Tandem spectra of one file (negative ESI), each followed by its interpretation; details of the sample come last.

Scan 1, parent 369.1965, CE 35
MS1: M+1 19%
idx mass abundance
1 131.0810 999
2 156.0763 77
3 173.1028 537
The ion is C12H26N8NaO4-. Another ion of the same compound would help confirm this. Elutes at 12.5 min.

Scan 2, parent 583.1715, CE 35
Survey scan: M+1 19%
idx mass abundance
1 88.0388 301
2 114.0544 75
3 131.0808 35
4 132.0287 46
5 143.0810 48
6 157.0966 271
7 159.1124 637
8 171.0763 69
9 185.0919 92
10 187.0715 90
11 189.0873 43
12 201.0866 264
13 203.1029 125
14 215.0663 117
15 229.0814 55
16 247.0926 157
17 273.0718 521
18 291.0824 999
The ion is C20H31N4O16-. Likely class: Carboxylic acids and derivatives. Elutes at 10.6 min.
Peak formulas, by exact mass: 291.0824 = C10H15N2O8- | 273.0718 = C10H13N2O7- | 247.0926 = C9H15N2O6- | 229.0814 = C9H13N2O5- | 215.0663 = C8H11N2O5- | 203.1029 = C8H15N2O4- | 189.0873 = C7H13N2O4- | 187.0715 = C7H11N2O4-

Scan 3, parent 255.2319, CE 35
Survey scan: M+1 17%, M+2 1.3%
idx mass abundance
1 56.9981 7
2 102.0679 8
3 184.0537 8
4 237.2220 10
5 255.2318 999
The ion is C16H31O2-. Elutes at 26.8 min.
Peak formulas, by exact mass: 255.2318 = C16H31O2- precursor | 237.2220 = C16H29O- loss of H2O | 56.9981 = C2HO2-

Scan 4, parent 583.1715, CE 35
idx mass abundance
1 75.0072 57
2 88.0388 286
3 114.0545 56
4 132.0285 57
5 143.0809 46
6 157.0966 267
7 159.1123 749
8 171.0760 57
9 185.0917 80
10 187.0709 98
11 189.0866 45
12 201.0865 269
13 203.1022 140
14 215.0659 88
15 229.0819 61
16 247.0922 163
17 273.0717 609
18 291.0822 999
The ion is C20H31N4O16-. Likely class: Carboxylic acids and derivatives. Elutes at 10.0 min.
Peak formulas, by exact mass: 291.0822 = C10H15N2O8- | 273.0717 = C10H13N2O7- | 247.0922 = C9H15N2O6- | 229.0819 = C9H13N2O5- | 215.0659 = C8H11N2O5-

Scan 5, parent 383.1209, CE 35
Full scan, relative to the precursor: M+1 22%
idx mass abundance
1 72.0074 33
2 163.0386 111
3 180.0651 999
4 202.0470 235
Putatively Tyrosine (C9H11NO3, [2M+Na-2H]-): NC(Cc1ccc(O)cc1)C(=O)O. Compound class: Carboxylic acids and derivatives. Elutes at 6.0 min.
Peak formulas, by exact mass: 202.0470 = C8H10O6-• | 180.0651 = C7H11NNaO3-

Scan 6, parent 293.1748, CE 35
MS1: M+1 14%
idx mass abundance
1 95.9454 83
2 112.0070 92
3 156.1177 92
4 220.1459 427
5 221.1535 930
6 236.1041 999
Ion C17H25O4-, likely [M-H]- of C17H26O4; structure open. Elutes at 26.4 min.
Chance of each structure for C17H26O4 [M-H]-: CC(C)(C)C1=CC(O)(CCC(=O)O)C=C(C(C)(C)C)C1=O, p=0.18 | CCOC(=O)C1=CC(O)(C(C)(C)C)C(=O)C(C(C)(C)C)=C1, p=0.04 | (3,5-ditert-butyl-4-hydroxyphenyl) 3-hydroxypropanoate, CC(C)(C)c1cc(OC(=O)CCO)cc(C(C)(C)C)c1O, p=0.04 | not listed, p=0.74
Peak formulas, by exact mass: 236.1041 = C13H16O4-• | 221.1535 = C14H21O2- loss of C3H4O2 | 220.1459 = C14H20O2-•

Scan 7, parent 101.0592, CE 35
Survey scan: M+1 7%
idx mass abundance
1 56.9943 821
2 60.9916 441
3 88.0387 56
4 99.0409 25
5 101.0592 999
Not annotated. Elutes at 10.1 min.

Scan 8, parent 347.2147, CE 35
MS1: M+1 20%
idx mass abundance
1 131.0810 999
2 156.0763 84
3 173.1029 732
The ion is C12H27N8O4-. Likely class: Carboxylic acids and derivatives. Elutes at 12.5 min.

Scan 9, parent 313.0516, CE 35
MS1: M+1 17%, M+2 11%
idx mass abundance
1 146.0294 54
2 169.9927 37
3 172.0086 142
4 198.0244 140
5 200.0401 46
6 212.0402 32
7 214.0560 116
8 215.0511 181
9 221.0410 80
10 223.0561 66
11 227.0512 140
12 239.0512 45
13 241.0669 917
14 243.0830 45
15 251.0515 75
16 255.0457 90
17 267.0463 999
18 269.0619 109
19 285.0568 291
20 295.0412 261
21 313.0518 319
Precursor ion composition C8H13N2O11-; no structure assigned. Elutes at 9.2 min.
Peak formulas, by exact mass: 313.0518 = C8H13N2O11- precursor | 295.0412 = C8H11N2O10- loss of H2O | 285.0568 = C7H13N2O10- loss of CO | 269.0619 = C7H13N2O9- loss of CO2 | 267.0463 = C7H11N2O9- loss of CH2O2 | 255.0457 = C6H11N2O9- loss of C2H2O2 | 251.0515 = C7H11N2O8- loss of CH2O3 | 241.0669 = C6H13N2O8- loss of C2O3 | 239.0512 = C6H11N2O8- loss of C2H2O3 | 227.0512 = C5H11N2O8- loss of C3H2O3 | 223.0561 = C6H11N2O7- loss of C2H2O4 | 221.0410 = C6H9N2O7- loss of C2H4O4 | 215.0511 = C4H11N2O8- loss of C4H2O3 | 214.0560 = C5H12NO8- loss of C3HNO3 | 200.0401 = C4H10NO8- | 198.0244 = C4H8NO8-

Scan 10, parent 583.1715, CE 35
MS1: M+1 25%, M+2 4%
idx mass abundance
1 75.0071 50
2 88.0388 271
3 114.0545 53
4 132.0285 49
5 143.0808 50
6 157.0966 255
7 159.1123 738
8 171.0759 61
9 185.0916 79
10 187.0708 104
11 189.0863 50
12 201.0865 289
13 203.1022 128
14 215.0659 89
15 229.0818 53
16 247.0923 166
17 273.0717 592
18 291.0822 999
The ion is C20H31N4O16-. Likely class: Carboxylic acids and derivatives. Elutes at 9.6 min.
Peak formulas, by exact mass: 291.0822 = C10H15N2O8- | 273.0717 = C10H13N2O7- | 247.0923 = C9H15N2O6- | 229.0818 = C9H13N2O5- | 215.0659 = C8H11N2O5-

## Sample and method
Source: Mus musculus
Instrument: Thermo Q Exactive Orbitrap
Preparation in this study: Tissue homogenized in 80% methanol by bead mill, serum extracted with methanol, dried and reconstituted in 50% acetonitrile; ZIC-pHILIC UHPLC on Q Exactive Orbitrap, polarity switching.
Material: maternal serum
Treatment: 13C-glucose infusion of dam for 3 hours
Health: normal pregnancy (euglycemic)
Genotype: wild type dam
Time: embryonic day 18
Dataset: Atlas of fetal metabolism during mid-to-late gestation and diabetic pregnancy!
